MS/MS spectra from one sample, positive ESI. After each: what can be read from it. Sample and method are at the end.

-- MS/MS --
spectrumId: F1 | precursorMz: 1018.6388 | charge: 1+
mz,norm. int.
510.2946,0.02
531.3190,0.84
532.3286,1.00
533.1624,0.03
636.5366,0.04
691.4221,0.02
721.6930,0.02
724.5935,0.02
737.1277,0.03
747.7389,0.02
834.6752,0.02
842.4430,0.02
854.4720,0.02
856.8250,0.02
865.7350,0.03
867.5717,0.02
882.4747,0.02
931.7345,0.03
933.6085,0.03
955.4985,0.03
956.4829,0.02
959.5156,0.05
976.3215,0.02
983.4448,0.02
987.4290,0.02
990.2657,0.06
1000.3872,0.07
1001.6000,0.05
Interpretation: Unassigned. It comes off at 792 s.

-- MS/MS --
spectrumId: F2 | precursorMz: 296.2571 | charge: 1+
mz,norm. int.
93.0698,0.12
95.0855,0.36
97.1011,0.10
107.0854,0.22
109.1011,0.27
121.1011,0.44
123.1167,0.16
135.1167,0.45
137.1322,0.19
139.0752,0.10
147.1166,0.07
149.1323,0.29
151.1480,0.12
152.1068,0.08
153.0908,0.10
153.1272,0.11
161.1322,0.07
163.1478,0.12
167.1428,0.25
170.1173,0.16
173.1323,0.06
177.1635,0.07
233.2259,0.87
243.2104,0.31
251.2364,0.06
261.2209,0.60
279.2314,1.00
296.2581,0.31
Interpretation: Assigned ions: 279.2314 C18H31O2+, 261.2209 C18H29O+, 233.2259 C17H29+, 135.1167 C10H15+, 121.1011 C9H13+, 95.0855 C7H11+. Composition C18H34NO2+; not identified further. It comes off at 807 s.

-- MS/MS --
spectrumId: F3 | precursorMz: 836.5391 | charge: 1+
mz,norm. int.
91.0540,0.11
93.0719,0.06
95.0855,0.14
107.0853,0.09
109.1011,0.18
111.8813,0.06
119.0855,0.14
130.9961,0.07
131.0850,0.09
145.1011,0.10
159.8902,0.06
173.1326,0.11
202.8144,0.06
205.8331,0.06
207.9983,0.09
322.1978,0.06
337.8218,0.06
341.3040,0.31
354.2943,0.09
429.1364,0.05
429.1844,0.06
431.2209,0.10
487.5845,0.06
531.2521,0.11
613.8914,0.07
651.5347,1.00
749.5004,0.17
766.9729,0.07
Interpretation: Peaks explained: 651.5347 C43H71O4+, 341.3040 C21H41O3+, 109.1011 C8H13+, 95.0855 C7H11+. [M+H]+ of PS 40:6, C46H78NO10P (rule-based lipid annotation). It comes off at 821 s.

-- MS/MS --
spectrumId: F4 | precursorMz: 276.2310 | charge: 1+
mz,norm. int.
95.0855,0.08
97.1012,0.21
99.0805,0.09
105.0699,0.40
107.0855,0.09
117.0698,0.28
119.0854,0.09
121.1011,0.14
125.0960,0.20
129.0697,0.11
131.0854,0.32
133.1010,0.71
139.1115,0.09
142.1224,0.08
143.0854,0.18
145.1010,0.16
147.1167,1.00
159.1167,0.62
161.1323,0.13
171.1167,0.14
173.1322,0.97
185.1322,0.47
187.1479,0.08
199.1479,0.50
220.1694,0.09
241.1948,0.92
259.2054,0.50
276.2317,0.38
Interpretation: Peaks explained: 173.1322 C13H17+, 147.1167 C11H15+. Composition C18H30NO+; not identified further. It comes off at 858 s.

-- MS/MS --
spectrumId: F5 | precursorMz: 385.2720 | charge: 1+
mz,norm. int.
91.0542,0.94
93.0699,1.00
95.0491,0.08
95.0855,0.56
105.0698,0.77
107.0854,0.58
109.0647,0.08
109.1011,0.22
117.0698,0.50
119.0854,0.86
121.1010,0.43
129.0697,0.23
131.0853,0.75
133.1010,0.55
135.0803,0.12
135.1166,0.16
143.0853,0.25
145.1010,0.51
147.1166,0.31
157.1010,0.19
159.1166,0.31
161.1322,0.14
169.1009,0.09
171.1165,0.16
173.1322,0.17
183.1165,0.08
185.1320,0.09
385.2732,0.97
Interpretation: Composition C25H37O3+; not identified further. It comes off at 867 s.

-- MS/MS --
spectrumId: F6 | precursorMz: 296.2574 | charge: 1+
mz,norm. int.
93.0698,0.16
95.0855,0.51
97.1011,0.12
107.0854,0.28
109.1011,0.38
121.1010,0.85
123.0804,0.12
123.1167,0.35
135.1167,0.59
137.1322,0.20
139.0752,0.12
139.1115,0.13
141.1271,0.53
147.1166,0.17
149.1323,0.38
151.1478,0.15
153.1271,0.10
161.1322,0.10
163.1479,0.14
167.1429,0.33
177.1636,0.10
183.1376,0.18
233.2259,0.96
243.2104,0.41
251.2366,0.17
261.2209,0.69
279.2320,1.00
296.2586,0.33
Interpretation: Composition C18H34NO2+; not identified further. It comes off at 887 s.

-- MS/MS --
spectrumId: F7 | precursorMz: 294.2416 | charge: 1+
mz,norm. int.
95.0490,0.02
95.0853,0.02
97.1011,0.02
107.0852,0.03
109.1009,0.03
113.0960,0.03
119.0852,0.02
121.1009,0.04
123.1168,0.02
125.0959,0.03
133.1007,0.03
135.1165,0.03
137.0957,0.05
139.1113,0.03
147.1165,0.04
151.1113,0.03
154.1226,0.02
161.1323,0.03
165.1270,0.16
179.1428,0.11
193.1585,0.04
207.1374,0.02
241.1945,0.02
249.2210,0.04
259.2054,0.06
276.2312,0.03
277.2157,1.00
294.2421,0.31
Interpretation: Main product ions: 277.2157 C18H29O2+, 179.1428 C12H19O+, 165.1270 C11H17O+. Composition C18H32NO2+; not identified further. It comes off at 950 s.

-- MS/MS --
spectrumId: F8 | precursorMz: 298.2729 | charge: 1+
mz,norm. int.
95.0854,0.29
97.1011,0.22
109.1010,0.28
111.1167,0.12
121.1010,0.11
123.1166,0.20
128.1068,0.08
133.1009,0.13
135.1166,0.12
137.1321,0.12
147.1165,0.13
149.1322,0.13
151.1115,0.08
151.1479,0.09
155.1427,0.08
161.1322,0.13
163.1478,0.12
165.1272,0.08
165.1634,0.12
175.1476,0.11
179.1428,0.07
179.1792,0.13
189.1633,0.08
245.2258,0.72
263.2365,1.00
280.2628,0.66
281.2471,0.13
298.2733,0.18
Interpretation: Fragment formulas: 280.2628 C18H34NO+, 263.2365 C18H31O+, 245.2258 C18H29+, 109.1010 C8H13+, 97.1011 C7H13+, 95.0854 C7H11+. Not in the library, but it fragments like FA 18:2 offset by +17.0265 = +H3N. Ion formula C18H36NO2+. Treat the relationship as a lead only. It comes off at 967 s.

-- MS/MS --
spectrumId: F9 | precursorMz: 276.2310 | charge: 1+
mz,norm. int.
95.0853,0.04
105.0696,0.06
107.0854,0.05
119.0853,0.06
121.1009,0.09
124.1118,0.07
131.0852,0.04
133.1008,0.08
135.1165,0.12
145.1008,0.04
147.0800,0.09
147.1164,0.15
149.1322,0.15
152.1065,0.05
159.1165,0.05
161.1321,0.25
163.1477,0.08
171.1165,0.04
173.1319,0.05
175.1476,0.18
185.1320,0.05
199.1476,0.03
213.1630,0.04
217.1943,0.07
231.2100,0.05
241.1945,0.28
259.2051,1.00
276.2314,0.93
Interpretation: Main product ions: 259.2051 C18H27O+, 241.1945 C18H25+, 175.1476 C13H19+, 161.1321 C12H17+, 149.1322 C11H17+, 147.1164 C11H15+. Composition C18H30NO+; not identified further. It comes off at 988 s.

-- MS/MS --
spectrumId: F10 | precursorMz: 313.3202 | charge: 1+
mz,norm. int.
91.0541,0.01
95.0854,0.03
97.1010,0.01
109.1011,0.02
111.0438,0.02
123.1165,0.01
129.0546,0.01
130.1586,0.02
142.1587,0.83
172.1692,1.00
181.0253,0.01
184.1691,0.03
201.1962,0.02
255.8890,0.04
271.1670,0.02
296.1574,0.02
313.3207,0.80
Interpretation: Assigned ions: 172.1692 C10H22NO+, 142.1587 C9H20N+. Likely formula C19H40N2O ([M+H]+, ion C19H41N2O+). Likely class: Carboxylic acids and derivatives. It comes off at 1006 s.
Possible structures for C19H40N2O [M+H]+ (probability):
- CCCCCCCCNCCC(=O)NCCCCCCCC (in silico) 10%
- other 90%

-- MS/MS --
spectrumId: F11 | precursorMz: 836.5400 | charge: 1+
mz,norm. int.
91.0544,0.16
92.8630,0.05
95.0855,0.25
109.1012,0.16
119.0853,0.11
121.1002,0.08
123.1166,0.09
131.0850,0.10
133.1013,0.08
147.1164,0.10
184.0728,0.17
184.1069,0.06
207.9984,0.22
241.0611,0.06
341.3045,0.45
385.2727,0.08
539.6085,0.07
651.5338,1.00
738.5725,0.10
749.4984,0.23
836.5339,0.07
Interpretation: Fragment formulas: 341.3045 C21H41O3+, 109.1012 C8H13+, 95.0855 C7H11+, 91.0544 C7H7+. phosphatidylserine; PS 40:6; C46H78NO10P; [M+H]+. It comes off at 1009 s.

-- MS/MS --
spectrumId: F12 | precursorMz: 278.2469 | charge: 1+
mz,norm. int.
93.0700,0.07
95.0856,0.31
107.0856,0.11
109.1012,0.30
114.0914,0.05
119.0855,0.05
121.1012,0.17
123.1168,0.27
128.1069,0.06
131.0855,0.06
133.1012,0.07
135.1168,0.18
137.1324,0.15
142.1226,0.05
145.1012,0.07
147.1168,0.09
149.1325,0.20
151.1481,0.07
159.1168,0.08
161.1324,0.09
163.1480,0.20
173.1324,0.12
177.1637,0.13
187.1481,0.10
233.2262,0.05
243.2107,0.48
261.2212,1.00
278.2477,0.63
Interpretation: Fragment formulas: 261.2212 C18H29O+, 243.2107 C18H27+, 109.1012 C8H13+, 95.0856 C7H11+. Composition C18H32NO+; not identified further. It comes off at 1039 s.

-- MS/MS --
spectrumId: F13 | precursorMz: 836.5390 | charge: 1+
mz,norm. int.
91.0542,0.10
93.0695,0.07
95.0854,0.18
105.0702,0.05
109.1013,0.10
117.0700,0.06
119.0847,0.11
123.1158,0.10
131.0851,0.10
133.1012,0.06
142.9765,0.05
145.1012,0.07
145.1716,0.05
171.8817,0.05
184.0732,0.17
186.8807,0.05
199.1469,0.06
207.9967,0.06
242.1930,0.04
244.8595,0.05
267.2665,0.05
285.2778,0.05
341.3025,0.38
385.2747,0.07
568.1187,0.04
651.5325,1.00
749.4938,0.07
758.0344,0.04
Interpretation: Assigned ions: 119.0847 C9H11+, 95.0854 C7H11+. PS 40:6, C46H78NO10P, [M+H]+; phosphatidylserine by its class-specific fragments. Only the total of carbons and double bonds is known. It comes off at 1073 s.

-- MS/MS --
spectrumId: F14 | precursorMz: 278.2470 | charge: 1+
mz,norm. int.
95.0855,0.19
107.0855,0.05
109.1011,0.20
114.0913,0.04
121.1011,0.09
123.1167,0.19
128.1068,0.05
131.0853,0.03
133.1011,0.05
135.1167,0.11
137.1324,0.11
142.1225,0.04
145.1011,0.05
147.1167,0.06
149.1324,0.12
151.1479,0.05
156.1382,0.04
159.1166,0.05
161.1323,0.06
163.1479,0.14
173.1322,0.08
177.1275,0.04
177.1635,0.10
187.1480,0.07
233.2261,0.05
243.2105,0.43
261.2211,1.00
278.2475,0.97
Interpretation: Peaks explained: 261.2211 C18H29O+, 243.2105 C18H27+. Composition C18H32NO+; not identified further. It comes off at 1097 s.

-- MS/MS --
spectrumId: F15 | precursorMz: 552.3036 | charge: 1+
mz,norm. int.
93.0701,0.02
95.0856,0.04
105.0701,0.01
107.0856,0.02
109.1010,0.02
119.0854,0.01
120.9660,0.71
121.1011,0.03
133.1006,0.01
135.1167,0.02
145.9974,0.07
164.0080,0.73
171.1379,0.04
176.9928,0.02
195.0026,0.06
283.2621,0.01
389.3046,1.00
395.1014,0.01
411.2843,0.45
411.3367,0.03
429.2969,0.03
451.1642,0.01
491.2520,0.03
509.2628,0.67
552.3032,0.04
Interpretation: Fragment formulas: 509.2628 C25H43NaO7P+, 389.3046 C25H41O3+, 164.0080 C2H8NNaO4P+. [M+Na]+ of LPE 22:4, C27H48NO7P. It comes off at 1129 s.

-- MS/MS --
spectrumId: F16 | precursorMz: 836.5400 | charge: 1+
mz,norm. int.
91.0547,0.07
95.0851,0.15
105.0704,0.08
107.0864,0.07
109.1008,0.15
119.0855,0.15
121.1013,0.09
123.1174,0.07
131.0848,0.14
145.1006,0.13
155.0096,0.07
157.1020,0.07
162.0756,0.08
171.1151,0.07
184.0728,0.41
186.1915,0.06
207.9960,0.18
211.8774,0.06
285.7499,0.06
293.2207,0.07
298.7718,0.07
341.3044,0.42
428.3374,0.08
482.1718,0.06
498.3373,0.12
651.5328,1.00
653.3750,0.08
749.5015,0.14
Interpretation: Level 3: PS 40:6 | C46H78NO10P | [M+H]+. It comes off at 1136 s.

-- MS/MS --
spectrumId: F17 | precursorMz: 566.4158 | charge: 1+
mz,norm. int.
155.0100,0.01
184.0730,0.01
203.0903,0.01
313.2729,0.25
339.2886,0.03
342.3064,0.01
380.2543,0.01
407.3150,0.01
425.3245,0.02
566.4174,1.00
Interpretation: Fragment formulas: 380.2543 C18H39NO5P+, 339.2886 C21H39O3+, 313.2729 C19H37O3+, 184.0730 C5H15NO4P+, 155.0100 C3H8O5P+. Composition C29H61NO7P+; not identified further. Likely class: Glycerophospholipids. It comes off at 1151 s.

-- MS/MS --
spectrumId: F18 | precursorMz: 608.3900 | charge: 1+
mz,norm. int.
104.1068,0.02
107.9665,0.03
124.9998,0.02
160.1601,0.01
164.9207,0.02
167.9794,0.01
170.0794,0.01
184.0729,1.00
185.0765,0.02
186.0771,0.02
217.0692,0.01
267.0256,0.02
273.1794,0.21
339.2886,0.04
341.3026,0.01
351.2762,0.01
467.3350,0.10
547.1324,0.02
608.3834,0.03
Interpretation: Assigned ions: 467.3350 C27H47O6+, 339.2886 C21H39O3+, 184.0729 C5H15NO4P+. Composition C30H59NO9P+; not identified further. Likely class: Glycerophospholipids. It comes off at 1162 s.

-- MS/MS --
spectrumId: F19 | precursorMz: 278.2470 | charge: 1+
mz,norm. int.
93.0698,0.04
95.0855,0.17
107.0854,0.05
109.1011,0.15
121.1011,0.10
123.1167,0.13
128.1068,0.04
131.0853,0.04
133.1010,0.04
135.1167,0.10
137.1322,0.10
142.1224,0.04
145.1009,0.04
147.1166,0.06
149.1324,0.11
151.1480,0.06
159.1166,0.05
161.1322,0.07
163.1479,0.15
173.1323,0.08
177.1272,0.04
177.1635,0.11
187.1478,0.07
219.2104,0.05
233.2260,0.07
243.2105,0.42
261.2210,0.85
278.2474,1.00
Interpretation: Assigned ions: 261.2210 C18H29O+, 243.2105 C18H27+, 163.1479 C12H19+, 95.0855 C7H11+. Composition C18H32NO+; not identified further. It comes off at 1164 s.

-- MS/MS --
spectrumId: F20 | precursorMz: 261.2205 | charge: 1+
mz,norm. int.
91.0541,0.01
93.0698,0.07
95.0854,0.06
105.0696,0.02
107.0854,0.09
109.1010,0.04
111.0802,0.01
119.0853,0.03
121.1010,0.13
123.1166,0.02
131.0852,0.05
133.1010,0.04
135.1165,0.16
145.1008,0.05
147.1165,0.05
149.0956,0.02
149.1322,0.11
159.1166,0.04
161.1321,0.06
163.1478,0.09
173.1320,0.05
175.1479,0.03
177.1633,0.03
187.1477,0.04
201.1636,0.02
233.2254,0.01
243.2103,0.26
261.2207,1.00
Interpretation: Peaks explained: 243.2103 C18H27+, 135.1165 C10H15+. Composition C18H29O+; not identified further. It comes off at 1168 s.

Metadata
Organism: Mus musculus
Instrument: LTQ Orbitrap Velos
Preparation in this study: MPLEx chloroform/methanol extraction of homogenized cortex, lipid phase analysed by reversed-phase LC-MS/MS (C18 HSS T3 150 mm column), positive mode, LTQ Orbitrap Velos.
Strain: C57BL/6J
Treatment: wild-type West Nile virus
Extract: MPLEx chloroform/methanol, lipid phase
Method: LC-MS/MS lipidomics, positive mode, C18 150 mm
Time: 1 days
Material: brain cortex
Title: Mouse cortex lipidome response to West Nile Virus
Tags: omics, lipidomics, WNV
MassIVE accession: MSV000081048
